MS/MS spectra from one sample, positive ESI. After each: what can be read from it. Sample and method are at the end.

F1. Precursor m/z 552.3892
552.3892:100[C31H54NO7+ (precursor)] 534.3784:31[C31H52NO6+] 516.3679:10[C31H50NO5+] 498.3577:3[C31H48NO4+] 460.3413:3[C28H46NO4+] 442.3312:6[C28H44NO3+] 424.3203:2[C28H42NO2+] 310.2011:3[C17H28NO4+] 236.1648:10[C14H22NO2+] 208.1693:2[C13H22NO+] 159.1166:2[C12H15+] 156.1019:4[C8H14NO2+] 147.1167:2[C11H15+] 145.1011:2[C11H13+] 133.1011:3[C10H13+] 123.0802:2 122.0963:2[C8H12N+] 121.1011:2 119.0854:2[C9H11+] 112.0756:4[C6H10NO+] 109.1011:2[C8H13+] 107.0855:2[C8H11+] 105.0699:2[C8H9+] 95.0855:4[C7H11+] 95.0491:3[C6H7O+] 93.0698:2[C7H9+] 84.0808:2[C5H10N+] 81.0700:3[C6H9+]
-> The ion is C31H54NO7+. (p = 0.99). Retention time: 9.8 min.

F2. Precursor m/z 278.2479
278.2480:32[C18H32NO+ (precursor)] 261.2213:75[C18H29O+] 243.2107:48[C18H27+] 187.1478:16 177.1637:18[C13H21+] 173.1325:22 163.1480:25[C12H19+] 161.1326:17[C12H17+] 159.1169:18 151.1481:9[C11H19+] 149.1325:26[C11H17+] 147.1167:18[C11H15+] 145.1012:18[C11H13+] 137.1325:20[C10H17+] 135.1167:33[C10H15+] 133.1011:16[C10H13+] 131.0855:17[C10H11+] 123.1167:33[C9H15+] 121.1011:41 119.0855:14[C9H11+] 109.1012:63[C8H13+] 107.0855:32[C8H11+] 105.0699:12[C8H9+] 95.0855:100[C7H11+] 93.0699:31[C7H9+] 83.0856:13[C6H11+] 81.0700:96[C6H9+] 79.0544:16[C6H7+]
-> The ion is C18H32NO+. (p = 0.96). Retention time: 9.8 min.

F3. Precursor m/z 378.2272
378.2281:6[C21H32NO5+ (precursor)] 332.2219:23[C20H30NO3+] 314.2113:3 177.1272:2 167.1429:3 166.0862:31[C9H12NO2+] 149.1324:8[C11H17+] 146.0599:5[C9H8NO+] 120.0807:100[C8H10N+] 109.1012:2 107.0855:3 95.0855:5[C7H11+] 93.0698:4 83.0856:2 81.0700:5[C6H9+]
-> Ion C21H32NO5+, likely [M+H]+ of C21H31NO5; structure open. (p = 0.97). Retention time: 9.8 min.

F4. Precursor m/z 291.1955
291.1951:100[C18H27O3+ (precursor)] 273.1847:87[C18H25O2+] 233.1533:33[C15H21O2+] 231.1382:20[C15H19O2+] 191.1428:26[C13H19O+] 189.1273:21[C13H17O+] 173.1325:21[C13H17+] 171.1168:22[C13H15+] 163.1116:25[C11H15O+] 161.0960:24[C11H13O+] 159.1168:22[C12H15+] 157.1010:21[C12H13+] 149.0961:33[C10H13O+] 147.1168:23[C11H15+] 145.1012:29[C11H13+] 135.0802:27[C9H11O+] 133.1011:29[C10H13+] 131.0855:21[C10H11+] 123.0803:23 121.1011:29 119.0854:32[C9H11+] 109.1011:29[C8H13+] 109.0647:27[C7H9O+] 107.0855:34[C8H11+] 105.0698:26[C8H9+] 95.0855:39[C7H11+] 93.0698:28[C7H9+] 81.0700:27[C6H9+]
-> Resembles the [M+H-2H2O]+ spectrum of Dihydroartemisinin (CC1CCC2C(C)C(O)OC3OC4(C)CCC1C32OO4, m/z 249.1485); the precursor differs by +C3H6. That gives C18H27O3+. The link is tentative. Retention time: 9.7 min.

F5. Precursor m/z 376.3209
376.3209:100[C24H42NO2+ (precursor)] 205.1951:6[C15H25+] 191.1795:2 172.1331:63[C9H18NO2+] 170.1176:4[C9H16NO2+] 163.1481:3[C12H19+] 149.1325:26[C11H17+] 137.1324:4[C10H17+] 135.1167:28[C10H15+] 123.1167:16[C9H15+] 121.1011:19 116.0705:6[C5H10NO2+] 111.1168:4[C8H15+] 109.1012:32[C8H13+] 107.0855:18[C8H11+] 104.0705:61[C4H10NO2+] 102.0549:1 98.0600:3[C5H8NO+] 97.1011:5[C7H13+] 95.0855:41[C7H11+] 93.0699:13[C7H9+] 91.0543:1 87.0441:13[C4H7O2+] 86.0601:6[C4H8NO+] 83.0856:5[C6H11+] 81.0700:40[C6H9+] 79.0544:5[C6H7+]
-> Ion C24H42NO2+, likely [M+H]+ of C24H41NO2; structure open. (p = 0.94). Retention time: 9.7 min.

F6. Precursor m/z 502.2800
485.2531:100[C28H37O7+] 467.2316:2 457.2583:60[C27H37O6+] 439.2472:5[C27H35O5+] 425.2314:5[C26H33O5+] 397.2374:17[C25H33O4+] 379.2274:2 233.1163:3 207.1373:3 205.1225:3 189.1274:3 187.1115:3 161.1326:3 161.0960:2 159.1168:4[C12H15+] 149.0960:2 147.1168:3 145.1011:3 133.1010:3 121.1010:5 119.0856:4 109.1012:3 107.0855:3 105.0698:3 97.0647:3 95.0854:3 82.0653:4 81.0700:2
-> Ion C28H40NO7+, likely [M+NH4]+ of C28H36O7; structure open. (p = 0.95). Retention time: 9.8 min.

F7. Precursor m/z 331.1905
331.1898:100[C20H27O4+ (precursor)] 313.1797:52[C20H25O3+] 285.1849:23[C19H25O2+] 271.1694:21 267.1742:15[C19H23O+] 234.1615:20 233.1537:39 191.1429:16[C13H19O+] 171.1167:15[C13H15+] 161.0960:14[C11H13O+] 159.1168:19[C12H15+] 157.1012:20[C12H13+] 149.0961:17[C10H13O+] 147.1166:19[C11H15+] 145.1012:21[C11H13+] 135.0804:16[C9H11O+] 133.1010:24[C10H13+] 131.0856:15[C10H11+] 121.1012:25 119.0855:26[C9H11+] 109.1012:25[C8H13+] 109.0648:17[C7H9O+] 107.0855:38[C8H11+] 105.0699:22[C8H9+] 95.0855:29[C7H11+] 95.0492:25[C6H7O+] 93.0699:20[C7H9+] 81.0700:30[C6H9+]
-> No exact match. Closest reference: 1-Naphthalenecarboxylic acid, 5-[2-(3-furanyl)ethyl]decahydro-1,4a-dimethyl-6-methylene-, (1S,4aS,5R)-, C=C1CCC2C(C)(C(=O)O)CCCC2(C)C1CCc1ccoc1 ([M+H]+ 317.2111), shifted by +13.9793 (+O -H2). Likely C20H26O4, observed as [M+H]+. The scaffold is a hypothesis. Retention time: 9.7 min.

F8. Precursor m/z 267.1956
267.1970:38[C16H27O3+ (precursor)] 249.1852:100[C16H25O2+] 249.1473:61 235.1332:38 231.1738:37[C16H23O+] 221.1903:32[C15H25O+] 207.1379:39[C13H19O2+] 207.1169:78 203.1798:33[C15H23+] 193.1216:36[C12H17O2+] 189.1270:41[C13H17O+] 161.1327:39[C12H17+] 147.1168:58[C11H15+] 137.0961:74[C9H13O+] 135.1168:40[C10H15+] 133.1011:61[C10H13+] 123.1169:40[C9H15+] 123.0804:35 121.1012:68 119.0855:66[C9H11+] 109.1012:81[C8H13+] 109.0649:38[C7H9O+] 107.0854:70[C8H11+] 105.0698:39[C8H9+] 95.0855:92[C7H11+] 93.0699:56[C7H9+] 83.0857:53[C6H11+] 81.0701:77[C6H9+]
-> The ion is C16H27O3+. (p = 1.00). Retention time: 9.7 min.

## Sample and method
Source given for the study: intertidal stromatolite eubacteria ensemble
Acquired on: Q Exactive
Study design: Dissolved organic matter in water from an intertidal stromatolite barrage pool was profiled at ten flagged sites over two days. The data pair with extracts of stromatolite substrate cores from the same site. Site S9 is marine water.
Sample metadata: method: C18 reverse phase, positive ESI, Q Exactive; material: pool water (dissolved organic matter); setting: stromatolite barrage pool; site: S6
Study: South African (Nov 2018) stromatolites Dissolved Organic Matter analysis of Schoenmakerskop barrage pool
